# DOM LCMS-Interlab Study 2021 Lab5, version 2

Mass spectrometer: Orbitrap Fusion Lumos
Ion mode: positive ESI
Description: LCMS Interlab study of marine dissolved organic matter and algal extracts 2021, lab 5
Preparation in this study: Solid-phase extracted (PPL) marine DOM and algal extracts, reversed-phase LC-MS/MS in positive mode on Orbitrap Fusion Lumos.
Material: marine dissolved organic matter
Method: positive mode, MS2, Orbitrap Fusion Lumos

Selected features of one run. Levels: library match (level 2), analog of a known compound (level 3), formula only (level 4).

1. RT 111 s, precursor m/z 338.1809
60.044:999[C2H6NO+] 74.060:198[C3H8NO+] 84.044:754[C4H6NO+] 98.060:212[C5H8NO+] 104.070:725[C4H10NO2+] 110.060:182[C6H8NO+] 128.070:191[C6H10NO2+] 130.086:191[C6H12NO2+] 142.086:259[C7H12NO2+] 146.081:319[C6H12NO3+] 160.097:748[C7H14NO3+] 306.154:421[C13H24NO7+ loss of CH4O] 320.112:190 321.108:241
Best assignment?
Likely formula C14H27NO8 ([M+H]+, ion C14H28NO8+). Likely class: Organooxygen compounds.

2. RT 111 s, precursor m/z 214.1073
74.023:223[C2H4NO2+] 80.049:424[C5H6N+] 81.070:126[C6H9+] 95.085:276[C7H11+] 108.081:99[C7H10N+] 112.039:116[C5H6NO2+] 122.096:882[C8H12N+ loss of C2H4O4] 123.080:94[C8H11O+ loss of C2H5NO3] 126.055:244[C6H8NO2+ loss of C4H8O2] 150.091:274[C9H12NO+ loss of CH2O2 + H2O] 154.086:147[C8H12NO2+ (*C1C(C(=C)C)CNC1C(=O)O)] 168.102:999[C9H14NO2+ loss of CH2O2] 196.097:140[C10H14NO3+ loss of H2O] 214.107:799[C10H16NO4+ precursor]
What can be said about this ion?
[M+H]+ of kainic acid (C10H15NO4); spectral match. C=C(C)C1CNC(C(=O)O)C1CC(=O)O Isomers are not excluded.

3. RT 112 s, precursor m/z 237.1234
74.023:50[C2H4NO2+] 115.075:158[C6H11O2+] 120.080:561[C8H10N+] 146.060:233[C9H8NO+ loss of C3H9NO2] 158.084:290[C10H10N2+•] 164.070:137[C9H10NO2+ loss of C3H7NO] 175.123:56[C11H15N2+ loss of CH2O3] 177.091:47[C11H13O2+ loss of CH4N2O] 177.102:53[C10H13N2O+ loss of C2H4O2] 191.081:34[C10H11N2O2+ loss of C2H6O] 191.118:133[C11H15N2O+ loss of CH2O2] 219.076:38 219.112:415[C12H15N2O2+ loss of H2O] 237.123:999[C12H17N2O3+ precursor]
Identity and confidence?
Likely formula C12H16N2O3 ([M+H]+, ion C12H17N2O3+).

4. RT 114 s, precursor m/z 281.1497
72.080:37[C4H10N+] 136.075:116[C8H10NO+] 221.128:22[C12H17N2O2+ loss of C2H4O2] 235.107:16[C12H15N2O3+ loss of C2H6O] 235.144:15[C13H19N2O2+ loss of CH2O2] 245.128:374[C14H17N2O2+ loss of 2 H2O] 263.103:39 263.139:261[C14H19N2O3+ loss of H2O] 281.150:999[C14H21N2O4+ precursor]
What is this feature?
Ion formula C14H21N2O4+; adduct and structure open.

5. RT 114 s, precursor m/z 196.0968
89.059:132 90.063:127 91.054:254[C7H7+ benzyl/tropylium] 119.049:270[C8H7O+ loss of C2H7NO2] 136.075:999[C8H10NO+ tyrosine immonium] 136.112:32 137.059:536[C8H9O2+ loss of C2H5NO] 147.044:84[C9H7O2+ loss of CH7NO] 150.091:35 178.086:49 179.070:149[C10H11O3+ loss of NH3] 196.097:84[C10H14NO3+ precursor]
Identity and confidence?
Level 2: Tyrosine methyl ester | C10H13NO3 | [M+H]+ | COC(=O)C(N)Cc1ccc(O)cc1

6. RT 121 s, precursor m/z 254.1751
70.065:17[C4H8N+] 112.087:81 113.094:25 123.104:23 168.138:109[C10H18NO+ loss of C4H6O2] 169.049:16 180.138:28[C11H18NO+ loss of C3H6O2] 194.081:17 194.117:14[C11H16NO2+ loss of C3H8O] 208.133:17[C12H18NO2+ loss of C2H6O] 236.091:34 236.128:25 236.164:116[C14H22NO2+ loss of H2O] 254.175:999[C14H24NO3+ precursor]
Identity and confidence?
Ion formula C14H24NO3+; adduct and structure open.

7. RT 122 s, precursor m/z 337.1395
168.065:22[C8H10NO3+] 205.096:31[C11H13N2O2+] 241.096:43[C14H13N2O2+ loss of C2H8O4] 259.107:50[C14H15N2O3+ loss of C2H6O3] 275.138:72[C15H19N2O3+ loss of CH2O3] 277.118:38[C14H17N2O4+ loss of C2H4O2] 291.133:51[C15H19N2O4+ loss of CH2O2] 293.149:28[C15H21N2O4+ loss of CO2] 301.117:81[C16H17N2O4+ loss of 2 H2O] 305.112:37[C15H17N2O5+ loss of CH4O] 319.092:41 319.128:230[C16H19N2O5+ loss of H2O] 319.165:32 337.139:999[C16H21N2O6+ precursor]
What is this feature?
Ion formula C16H21N2O6+; adduct and structure open.

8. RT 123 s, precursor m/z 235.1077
113.059:71[C6H9O2+] 174.091:64[C11H12NO+ loss of CH3NO2] 175.086:85[C10H11N2O+ loss of C2H4O2] 181.097:38[C9H13N2O2+ loss of C3H2O] 189.102:59[C11H13N2O+ loss of CH2O2] 189.110:62 191.118:118[C11H15N2O+ loss of CO2] 193.097:28[C10H13N2O2+ loss of C2H2O] 200.070:42[C12H10NO2+ loss of H2O + NH3] 203.081:246[C11H11N2O2+ loss of CH4O] 217.060:52 217.097:483[C12H13N2O2+ loss of H2O] 217.133:50 235.107:999[C12H15N2O3+ precursor]
Best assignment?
Ion formula C12H15N2O3+; adduct and structure open.

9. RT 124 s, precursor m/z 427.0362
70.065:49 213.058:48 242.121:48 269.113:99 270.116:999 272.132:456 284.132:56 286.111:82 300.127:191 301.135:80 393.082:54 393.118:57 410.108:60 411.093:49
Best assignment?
No annotation.

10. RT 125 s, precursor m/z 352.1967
74.060:75[C3H8NO+] 85.028:74[C4H5O2+] 88.075:234[C4H10NO+] 98.060:84[C5H8NO+] 102.055:42[C4H8NO2+] 114.091:50[C6H12NO+] 118.086:63[C5H12NO2+] 132.102:69[C6H14NO2+] 142.086:103[C7H12NO2+] 144.102:51[C7H14NO2+] 160.097:999[C7H14NO3+] 174.112:345[C8H16NO3+] 320.170:270[C14H26NO7+ loss of CH4O] 352.195:285[C15H30NO8+ precursor]
Best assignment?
Ion formula C15H30NO8+; adduct and structure open. Likely class: Organooxygen compounds.

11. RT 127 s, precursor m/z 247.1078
86.096:77 97.028:19 134.081:23 174.079:171[C10H10N2O+•] 175.086:24 187.086:41[C11H11N2O+ loss of C2H4O2] 201.102:148[C12H13N2O+ loss of CH2O2] 203.118:29[C12H15N2O+ loss of CO2] 216.089:23 229.097:611[C13H13N2O2+ loss of H2O] 229.133:34 247.107:999[C13H15N2O3+ precursor]
Which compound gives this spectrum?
Ion formula C13H15N2O3+; adduct and structure open.

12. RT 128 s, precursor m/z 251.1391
88.039:59[C3H6NO2+] 146.060:202[C9H8NO+] 177.102:24[C10H13N2O+ loss of C3H6O2] 189.138:100[C12H17N2+ loss of CH2O3] 191.081:58[C10H11N2O2+ loss of C3H8O] 191.118:27[C11H15N2O+ loss of C2H4O2] 205.097:28[C11H13N2O2+ loss of C2H6O] 205.133:36[C12H17N2O+ loss of CH2O2] 219.076:31 219.112:32[C12H15N2O2+ loss of CH4O] 233.092:91 233.128:118[C13H17N2O2+ loss of H2O] 234.112:20[C13H16NO3+ loss of NH3] 251.139:999[C13H19N2O3+ precursor]
What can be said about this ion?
Ion formula C13H19N2O3+; adduct and structure open.

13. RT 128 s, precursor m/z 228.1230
80.049:326[C5H6N+] 81.070:81[C6H9+] 88.039:213[C3H6NO2+] 93.070:74[C7H9+] 95.085:204[C7H11+] 108.081:70[C7H10N+] 122.096:685[C8H12N+] 123.080:62[C8H11O+] 126.055:251[C6H8NO2+] 150.091:205[C9H12NO+ loss of C2H6O3] 152.143:168 168.102:999[C9H14NO2+ loss of C2H4O2] 210.112:69[C11H16NO3+ loss of H2O] 228.123:658[C11H18NO4+ precursor]
Annotation?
Likely formula C11H17NO4 ([M+H]+, ion C11H18NO4+). Likely class: Carboxylic acids and derivatives.

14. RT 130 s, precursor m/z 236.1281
126.055:34[C6H8NO2+] 138.055:31[C7H8NO2+ loss of C6H10O] 162.091:34[C10H12NO+ loss of C3H6O2] 172.112:105[C12H14N+ loss of CH2O2 + H2O] 174.127:30[C12H16N+ loss of CH2O3] 176.070:28[C10H10NO2+ loss of C3H8O] 190.086:31[C11H12NO2+ loss of C2H6O] 190.122:48[C12H16NO+ loss of CH2O2] 200.107:162[C13H14NO+ loss of 2 H2O] 218.081:41 218.100:60 218.117:222[C13H16NO2+ loss of H2O] 218.154:28 236.128:999[C13H18NO3+ precursor]
Annotation?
Ion formula C13H18NO3+; adduct and structure open.

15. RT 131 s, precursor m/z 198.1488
71.060:111 84.080:189[C5H10N+] 124.075:114[C7H10NO+ loss of C4H10O] 138.055:46 138.091:51[C8H12NO+ loss of C3H8O] 138.127:352[C9H16N+ loss of C2H4O2] 139.061:33 152.070:47 156.102:49[C8H14NO2+ loss of C3H6] 166.086:38 170.081:75 180.088:55 180.102:35 198.149:999[C11H20NO2+ precursor]
What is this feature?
Ion formula C11H20NO2+; adduct and structure open.

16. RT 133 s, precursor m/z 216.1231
70.065:104[C4H8N+] 85.064:116[C5H9O+] 96.080:97[C6H10N+] 98.060:999[C5H8NO+] 113.059:306[C6H9O2+] 124.075:268[C7H10NO+ loss of C3H8O3] 125.059:213[C7H9O2+ loss of C3H9NO2] 140.070:477[C7H10NO2+ loss of C3H8O2] 142.086:205[C7H12NO2+ loss of C3H6O2] 156.102:418[C8H14NO2+ loss of C2H4O2] 166.086:139[C9H12NO2+ loss of CH6O2] 172.097:106[C8H14NO3+ loss of C2H4O] 184.097:147[C9H14NO3+ loss of CH4O] 216.123:327[C10H18NO4+ precursor]
Best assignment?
Ion formula C10H18NO4+; adduct and structure open.

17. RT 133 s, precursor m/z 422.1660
84.044:278[C4H6NO+] 99.044:250[C5H7O2+] 126.055:999[C6H8NO2+] 127.039:540[C6H7O3+] 138.055:646[C7H8NO2+] 144.065:429[C6H10NO3+] 168.065:328[C8H10NO3+] 186.076:571[C8H12NO4+] 187.060:511[C8H11O5+] 204.086:382[C8H14NO5+] 299.106:374 404.143:425 404.179:178 405.128:178
Identity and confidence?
Ion formula C17H28NO11+; adduct and structure open. Likely class: Organooxygen compounds.

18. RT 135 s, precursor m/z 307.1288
88.075:30[C4H10NO+] 123.080:41[C8H11O+] 178.110:30[C10H14N2O+•] 229.097:32[C13H13N2O2+ loss of C2H6O3] 245.128:47[C14H17N2O2+ loss of CH2O3] 247.108:57[C13H15N2O3+ loss of C2H4O2] 261.123:75[C14H17N2O3+ loss of CH2O2] 263.139:51[C14H19N2O3+ loss of CO2] 271.107:42[C15H15N2O3+ loss of 2 H2O] 275.102:90[C14H15N2O4+ loss of CH4O] 279.134:33[C14H19N2O4+ loss of CO] 289.118:242[C15H17N2O4+ loss of H2O] 289.155:83 307.129:999[C15H19N2O5+ precursor]
Best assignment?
Ion formula C15H19N2O5+; adduct and structure open.

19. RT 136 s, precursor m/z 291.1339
206.105:45[C11H14N2O2+•] 217.097:23[C12H13N2O2+ loss of C3H6O2] 229.133:61[C14H17N2O+ loss of CH2O3] 231.113:40[C13H15N2O2+ loss of C2H4O2] 245.128:84[C14H17N2O2+ loss of CH2O2] 246.112:28[C14H16NO3+ loss of CH3NO] 247.144:46[C14H19N2O2+ loss of CO2] 259.108:34[C14H15N2O3+ loss of CH4O] 263.139:23[C14H19N2O3+ loss of CO] 273.087:50 273.123:266[C15H17N2O3+ loss of H2O] 273.159:22 274.143:30 291.134:999[C15H19N2O4+ precursor]
Best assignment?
Ion formula C15H19N2O4+; adduct and structure open.

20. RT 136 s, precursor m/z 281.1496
123.079:41 136.061:96 162.041:55 165.077:33 193.097:41[C10H13N2O2+ loss of C4H8O2] 219.149:36[C13H19N2O+ loss of CH2O3] 221.092:23[C11H13N2O3+ loss of C3H8O] 235.144:24[C13H19N2O2+ loss of CH2O2] 245.128:351[C14H17N2O2+ loss of 2 H2O] 249.123:22[C13H17N2O3+ loss of CH4O] 263.103:49 263.139:261[C14H19N2O3+ loss of H2O] 264.123:32[C14H18NO4+ loss of NH3] 281.149:999[C14H21N2O4+ precursor]
Annotation?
Best ion formula, uncertain: C14H21N2O4+.

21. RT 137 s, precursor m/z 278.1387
125.059:21[C7H9O2+] 126.054:21[C6H8NO2+] 190.085:30[C11H12NO2+ loss of C4H8O2] 204.101:30[C12H14NO2+ loss of C3H6O2] 218.080:20[C12H12NO3+ loss of C3H8O] 218.117:27[C13H16NO2+ loss of C2H4O2] 232.096:29[C13H14NO3+ loss of C2H6O] 232.132:29[C14H18NO2+ loss of CH2O2] 234.148:29[C14H20NO2+ loss of CO2] 250.106:22[C13H16NO4+ loss of C2H4] 260.091:29 260.127:61[C15H18NO3+ loss of H2O] 260.163:32 278.138:999[C15H20NO4+ precursor]
What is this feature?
Ion formula C15H20NO4+; adduct and structure open.
Possible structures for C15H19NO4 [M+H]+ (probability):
4-(Diglycidylamino)phenyl glycidyl ether, c1cc(N(CC2CO2)CC2CO2)ccc1OCC1CO1 8%
COCOC1C2CCCN2C2C=CC3=CC(=O)OC31C2 3%
none of these 89%

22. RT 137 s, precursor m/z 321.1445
243.112:39[C14H15N2O2+ loss of C2H6O3] 247.107:27[C13H15N2O3+ loss of C3H6O2] 261.122:42[C14H17N2O3+ loss of C2H4O2] 271.106:23[C15H15N2O3+ loss of CH6O2] 275.102:37[C14H15N2O4+ loss of C2H6O] 275.138:37[C15H19N2O3+ loss of CH2O2] 277.154:32[C15H21N2O3+ loss of CO2] 289.117:85[C15H17N2O4+ loss of CH4O] 293.149:23[C15H21N2O4+ loss of CO] 303.097:44 303.133:161[C16H19N2O4+ loss of H2O] 303.169:27 304.117:22[C16H18NO5+ loss of NH3] 321.144:999[C16H21N2O5+ precursor]
Annotation?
Ion formula C16H21N2O5+; adduct and structure open.

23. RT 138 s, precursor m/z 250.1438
130.086:29[C6H12NO2+] 162.091:36[C10H12NO+ loss of C4H8O2] 176.106:44[C11H14NO+ loss of C3H6O2] 190.086:44[C11H12NO2+ loss of C3H8O] 190.122:31[C12H16NO+ loss of C2H4O2] 204.101:55[C12H14NO2+ loss of C2H6O] 204.138:51[C13H18NO+ loss of CH2O2] 206.117:34[C12H16NO2+ loss of C2H4O] 218.081:29 218.103:40 232.096:66 232.117:27 232.133:70[C14H18NO2+ loss of H2O] 250.143:999[C14H20NO3+ precursor]
Which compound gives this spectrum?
Ion formula C14H20NO3+; adduct and structure open.

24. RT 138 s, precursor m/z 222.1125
147.068:458[C9H9NO+•] 148.075:106[C9H10NO+ loss of C3H6O2] 160.075:44[C10H10NO+ loss of C2H6O2] 161.083:225[C10H11NO+•] 176.107:999[C11H14NO+ loss of CH2O2] 189.078:66 204.102:932[C12H14NO2+ loss of H2O] 222.112:751[C12H16NO3+ precursor]
Which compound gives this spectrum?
Ion formula C12H16NO3+; adduct and structure open.

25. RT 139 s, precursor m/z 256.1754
89.059:999[C4H9O2+ (*CCOCCO)] 133.086:501[C6H13O3+ (*CCOCCOCCO)] 151.096:45[C6H15O4+ (*OCCOCCOCCO)] 177.112:74[C8H17O4+ (*CCOCCOCCOCCO)] 195.122:34 239.149:392[C10H23O6+ loss of NH3]
What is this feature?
pentaethylene glycol, OCCOCCOCCOCCOCCO; C10H22O6, [M+NH4]+. No standard was run. Likely class: Organooxygen compounds.
Possible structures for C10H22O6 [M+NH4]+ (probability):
pentaethylene glycol, OCCOCCOCCOCCOCCO 91%
none of these 9%

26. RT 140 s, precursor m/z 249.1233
113.059:46[C6H9O2+] 161.096:37[C11H13O+ loss of C2H4N2O2] 189.102:62[C11H13N2O+ loss of C2H4O2] 203.081:39[C11H11N2O2+ loss of C2H6O] 203.106:40 203.117:86[C12H15N2O+ loss of CH2O2] 204.102:44[C12H14NO2+ loss of CH3NO] 205.133:46[C12H17N2O+ loss of CO2] 217.097:67[C12H13N2O2+ loss of CH4O] 221.128:43[C12H17N2O2+ loss of CO] 231.076:63 231.112:250[C13H15N2O2+ loss of H2O] 231.149:48 249.123:999[C13H17N2O3+ precursor]
What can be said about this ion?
Ion formula C13H17N2O3+; adduct and structure open.

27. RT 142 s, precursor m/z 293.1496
139.039:29[C7H7O3+] 205.097:67[C11H13N2O2+ loss of C4H8O2] 229.133:38[C14H17N2O+ loss of CH2O2 + H2O] 231.149:75[C14H19N2O+ loss of CH2O3] 233.092:27[C12H13N2O3+ loss of C3H8O] 233.128:29[C13H17N2O2+ loss of C2H4O2] 243.076:30 247.108:27[C13H15N2O3+ loss of C2H6O] 247.144:54[C14H19N2O2+ loss of CH2O2] 257.128:77[C15H17N2O2+ loss of 2 H2O] 261.123:27[C14H17N2O3+ loss of CH4O] 275.102:120 275.139:197[C15H19N2O3+ loss of H2O] 293.149:999[C15H21N2O4+ precursor]
Identity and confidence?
Ion formula C15H21N2O4+; adduct and structure open.

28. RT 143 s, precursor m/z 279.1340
124.075:46[C7H10NO+] 163.086:161[C9H11N2O+] 191.081:41[C10H11N2O2+ loss of C4H8O2] 203.117:37[C12H15N2O+ loss of C2H4O3] 217.133:96[C13H17N2O+ loss of CH2O3] 219.112:58[C12H15N2O2+ loss of C2H4O2] 229.097:134[C13H13N2O2+ loss of CH6O2] 233.128:81[C13H17N2O2+ loss of CH2O2] 234.112:29[C13H16NO3+ loss of CH3NO] 235.144:31[C13H19N2O2+ loss of CO2] 247.107:142[C13H15N2O3+ loss of CH4O] 261.087:29 261.123:208[C14H17N2O3+ loss of H2O] 279.134:999[C14H19N2O4+ precursor]
What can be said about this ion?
Best ion formula, uncertain: C14H19N2O4+.

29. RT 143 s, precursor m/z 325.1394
124.075:42[C7H10NO+] 247.107:48[C13H15N2O3+ loss of C2H6O3] 261.123:58[C14H17N2O3+ loss of CH2O2 + H2O] 262.107:51[C14H16NO4+ loss of CH5NO2] 265.118:51[C13H17N2O4+ loss of C2H4O2] 275.102:86[C14H15N2O4+ loss of CH6O2] 279.133:141[C14H19N2O4+ loss of CH2O2] 289.118:144[C15H17N2O4+ loss of 2 H2O] 290.102:43[C15H16NO5+ loss of H2O + NH3] 293.113:78[C14H17N2O5+ loss of CH4O] 307.093:43 307.128:402[C15H19N2O5+ loss of H2O] 308.112:59[C15H18NO6+ loss of NH3] 325.139:999[C15H21N2O6+ precursor]
Best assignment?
Ion formula C15H21N2O6+; adduct and structure open.

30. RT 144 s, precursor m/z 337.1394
122.071:45 259.108:32[C14H15N2O3+ loss of C2H6O3] 261.123:37[C14H17N2O3+ loss of C2H4O3] 275.139:34[C15H19N2O3+ loss of CH2O3] 277.118:58[C14H17N2O4+ loss of C2H4O2] 287.103:45[C15H15N2O4+ loss of CH6O2] 291.134:65[C15H19N2O4+ loss of CH2O2] 293.150:48[C15H21N2O4+ loss of CO2] 305.113:91[C15H17N2O5+ loss of CH4O] 319.093:52 319.129:244[C16H19N2O5+ loss of H2O] 319.166:50 320.113:37[C16H18NO6+ loss of NH3] 337.140:999[C16H21N2O6+ precursor]
Best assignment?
Best ion formula, uncertain: C16H21N2O6+.
